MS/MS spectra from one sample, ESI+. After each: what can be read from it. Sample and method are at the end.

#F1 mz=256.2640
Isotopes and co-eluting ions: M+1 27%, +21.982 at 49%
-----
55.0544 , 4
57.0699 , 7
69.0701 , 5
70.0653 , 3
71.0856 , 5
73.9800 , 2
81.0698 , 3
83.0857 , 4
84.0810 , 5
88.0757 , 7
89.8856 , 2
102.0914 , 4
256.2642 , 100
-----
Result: Composition C16H34NO+; not identified further. Class: Fatty Acyls. Observed at 6.9 min. Collision energy 30.
Peaks:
m/z 256.2642 C16H34NO+ (precursor)
m/z 102.0914 C5H12NO+
m/z 88.0757 C4H10NO+
m/z 84.0810 C5H10N+
m/z 83.0857 C6H11+
m/z 81.0698 C6H9+
m/z 71.0856 C5H11+
m/z 70.0653 C4H8N+
m/z 69.0701 C5H9+
m/z 57.0699 C4H9+
m/z 55.0544 C4H7+

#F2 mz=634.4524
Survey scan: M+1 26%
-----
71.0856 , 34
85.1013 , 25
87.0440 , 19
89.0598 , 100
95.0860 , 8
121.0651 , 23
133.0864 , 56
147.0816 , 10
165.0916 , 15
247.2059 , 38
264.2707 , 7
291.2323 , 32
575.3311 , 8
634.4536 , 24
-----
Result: [M+NH4]+ of C33H60O10. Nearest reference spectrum Nonoxynol-9, CCCCCCCCCc1ccc(OCCOCCOCCOCCOCCOCCOCCOCCOCCO)cc1; the fit is partial, so an isomer is as likely. Class: Benzenoids / Phenol ethers. Observed at 7.0 min. Collision energy 30.
Peaks:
m/z 634.4536 C33H64NO10+ (precursor)
m/z 291.2323 C19H31O2+
m/z 247.2059 C17H27O+
m/z 165.0916 C10H13O2+
m/z 147.0816 C10H11O+
m/z 133.0864 C6H13O3+
m/z 121.0651 C8H9O+
m/z 89.0598 C4H9O2+
m/z 87.0440 C4H7O2+
m/z 85.1013 C6H13+
m/z 71.0856 C5H11+

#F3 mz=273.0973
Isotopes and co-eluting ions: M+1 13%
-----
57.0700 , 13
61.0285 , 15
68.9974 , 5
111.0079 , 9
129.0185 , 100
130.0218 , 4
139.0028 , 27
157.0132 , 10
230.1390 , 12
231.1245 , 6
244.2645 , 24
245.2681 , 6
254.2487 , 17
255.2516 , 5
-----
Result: Composition C12H17O7+; not identified further. Class: Carboxylic acids and derivatives. Observed at 7.0 min. Collision energy 30.
Peaks:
m/z 157.0132 C6H5O5+
m/z 129.0185 C5H5O4+
m/z 111.0079 C5H3O3+
m/z 68.9974 C3HO2+
m/z 61.0285 C2H5O2+
m/z 57.0700 C4H9+

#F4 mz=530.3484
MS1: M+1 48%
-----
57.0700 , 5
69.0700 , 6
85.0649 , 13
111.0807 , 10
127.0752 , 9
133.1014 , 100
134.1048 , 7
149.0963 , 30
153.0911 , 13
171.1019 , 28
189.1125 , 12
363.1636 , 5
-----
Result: Composition C31H48NO6+; not identified further. Class: Benzene and substituted derivatives. Observed at 7.1 min. Collision energy 30.
Peaks:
m/z 189.1125 C9H17O4+
m/z 171.1019 C9H15O3+
m/z 153.0911 C9H13O2+
m/z 149.0963 C10H13O+
m/z 133.1014 C10H13+
m/z 127.0752 C7H11O2+
m/z 111.0807 C7H11O+
m/z 85.0649 C5H9O+
m/z 69.0700 C5H9+
m/z 57.0700 C4H9+

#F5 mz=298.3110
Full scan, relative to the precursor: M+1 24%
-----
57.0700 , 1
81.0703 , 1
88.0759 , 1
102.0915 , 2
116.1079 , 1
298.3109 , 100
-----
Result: Likely formula C19H39NO ([M+H]+, ion C19H40NO+). Class: Fatty Acyls. Observed at 7.1 min. Collision energy 30.
Peaks:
m/z 298.3109 C19H40NO+ (precursor)
m/z 116.1079 C6H14NO+
m/z 102.0915 C5H12NO+
m/z 88.0759 C4H10NO+
m/z 81.0703 C6H9+
m/z 57.0700 C4H9+

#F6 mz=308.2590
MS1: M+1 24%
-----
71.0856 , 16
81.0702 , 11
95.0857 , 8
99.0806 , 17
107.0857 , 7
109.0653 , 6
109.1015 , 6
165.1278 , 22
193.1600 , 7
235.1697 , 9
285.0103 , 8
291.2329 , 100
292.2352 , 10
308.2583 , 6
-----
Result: Composition C19H34NO2+; not identified further. Observed at 7.1 min. Collision energy 30.
Peaks:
m/z 308.2583 C19H34NO2+ (precursor)
m/z 291.2329 C19H31O2+ (NH3 lost)
m/z 235.1697 C15H23O2+ (C4H11N lost)
m/z 193.1600 C13H21O+
m/z 165.1278 C11H17O+
m/z 109.1015 C8H13+
m/z 109.0653 C7H9O+
m/z 107.0857 C8H11+
m/z 99.0806 C6H11O+
m/z 95.0857 C7H11+
m/z 81.0702 C6H9+
m/z 71.0856 C5H11+

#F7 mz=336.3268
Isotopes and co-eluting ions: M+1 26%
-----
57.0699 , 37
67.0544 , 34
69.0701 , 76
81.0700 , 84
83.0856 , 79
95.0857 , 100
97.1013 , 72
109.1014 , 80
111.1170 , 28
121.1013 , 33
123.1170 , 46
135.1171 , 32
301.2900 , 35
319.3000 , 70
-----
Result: Likely formula C22H41NO ([M+H]+, ion C22H42NO+). Observed at 7.1 min. Collision energy 30.
Peaks:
m/z 319.3000 C22H39O+ (NH3 lost)
m/z 301.2900 C22H37+ (H2O + NH3 lost)
m/z 135.1171 C10H15+
m/z 123.1170 C9H15+
m/z 121.1013 C9H13+
m/z 111.1170 C8H15+
m/z 109.1014 C8H13+
m/z 97.1013 C7H13+
m/z 95.0857 C7H11+
m/z 83.0856 C6H11+
m/z 81.0700 C6H9+
m/z 69.0701 C5H9+
m/z 67.0544 C5H7+
m/z 57.0699 C4H9+

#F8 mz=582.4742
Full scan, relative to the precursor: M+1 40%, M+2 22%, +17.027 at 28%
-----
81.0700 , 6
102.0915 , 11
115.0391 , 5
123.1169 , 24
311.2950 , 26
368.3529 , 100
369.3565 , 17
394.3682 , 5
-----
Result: Composition C34H64NO6+; not identified further. Observed at 7.1 min. Collision energy 30.
Peaks:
m/z 394.3682 C25H48NO2+
m/z 368.3529 C23H46NO2+
m/z 311.2950 C20H39O2+
m/z 123.1169 C9H15+
m/z 115.0391 C5H7O3+
m/z 102.0915 C5H12NO+
m/z 81.0700 C6H9+

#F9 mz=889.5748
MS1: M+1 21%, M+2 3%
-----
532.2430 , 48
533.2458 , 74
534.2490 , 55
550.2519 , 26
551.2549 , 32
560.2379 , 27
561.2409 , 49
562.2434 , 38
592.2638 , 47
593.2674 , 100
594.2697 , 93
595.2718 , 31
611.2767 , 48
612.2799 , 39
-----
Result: No confident match or formula. Observed at 7.1 min. Collision energy 30.

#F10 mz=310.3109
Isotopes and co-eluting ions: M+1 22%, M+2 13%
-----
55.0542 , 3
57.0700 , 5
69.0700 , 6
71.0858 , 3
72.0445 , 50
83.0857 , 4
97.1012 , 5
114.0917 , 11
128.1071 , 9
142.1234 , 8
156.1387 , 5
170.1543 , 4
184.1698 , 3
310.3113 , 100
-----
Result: Composition C20H40NO+; not identified further. Class: Fatty Acyls. Observed at 7.2 min. Collision energy 30.
Peaks:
m/z 310.3113 C20H40NO+ (precursor)
m/z 184.1698 C11H22NO+
m/z 170.1543 C10H20NO+
m/z 156.1387 C9H18NO+
m/z 142.1234 C8H16NO+
m/z 128.1071 C7H14NO+
m/z 114.0917 C6H12NO+
m/z 97.1012 C7H13+
m/z 83.0857 C6H11+
m/z 72.0445 C3H6NO+
m/z 71.0858 C5H11+
m/z 69.0700 C5H9+
m/z 57.0700 C4H9+
m/z 55.0542 C4H7+

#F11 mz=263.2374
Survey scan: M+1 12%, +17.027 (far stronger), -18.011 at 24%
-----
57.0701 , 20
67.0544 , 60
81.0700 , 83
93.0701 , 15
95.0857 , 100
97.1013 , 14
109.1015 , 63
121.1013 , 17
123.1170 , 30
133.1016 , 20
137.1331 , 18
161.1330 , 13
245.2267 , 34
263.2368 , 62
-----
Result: Composition C18H31O+; not identified further. Class: Fatty Acyls. Observed at 7.2 min. Collision energy 30.
Peaks:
m/z 263.2368 C18H31O+ (precursor)
m/z 245.2267 C18H29+ (H2O lost)
m/z 161.1330 C12H17+
m/z 137.1331 C10H17+
m/z 133.1016 C10H13+
m/z 123.1170 C9H15+
m/z 121.1013 C9H13+
m/z 109.1015 C8H13+
m/z 97.1013 C7H13+
m/z 95.0857 C7H11+
m/z 93.0701 C7H9+
m/z 81.0700 C6H9+
m/z 67.0544 C5H7+
m/z 57.0701 C4H9+

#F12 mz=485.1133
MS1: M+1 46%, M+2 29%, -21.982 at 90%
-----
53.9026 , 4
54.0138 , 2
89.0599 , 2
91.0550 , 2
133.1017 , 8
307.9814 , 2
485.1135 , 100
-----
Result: Composition C23H21F3N2NaO3S+; not identified further. Another ion of the same compound would help confirm this. Observed at 7.3 min. Collision energy 30.

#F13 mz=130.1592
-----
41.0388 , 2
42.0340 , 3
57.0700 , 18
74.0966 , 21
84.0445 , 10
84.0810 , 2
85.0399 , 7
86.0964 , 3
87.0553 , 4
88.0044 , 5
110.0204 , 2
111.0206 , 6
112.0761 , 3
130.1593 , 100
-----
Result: Composition C8H20N+; not identified further. Class: Organonitrogen compounds. Observed at 7.5 min. Collision energy 30.
Peaks:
m/z 130.1593 C8H20N+ (precursor)
m/z 86.0964 C5H12N+ (C3H8 lost)
m/z 74.0966 C4H12N+ (C4H8 lost)
m/z 57.0700 C4H9+ (C4H11N lost)
m/z 41.0388 C3H5+ (C5H15N lost)

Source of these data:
MS platform: Thermo Orbitrap Exploris 120
This injection: material: sterilized milk culture; strain: isolate D73; treatment: psychrophilic isolate inoculated, 6.5 C for 10 days; method: positive ion mode; group: psychrophile; chromatography: Reversed phase; ACQUITY UPLC HSS T3 (150 x 2.1mm,1.8um)
Data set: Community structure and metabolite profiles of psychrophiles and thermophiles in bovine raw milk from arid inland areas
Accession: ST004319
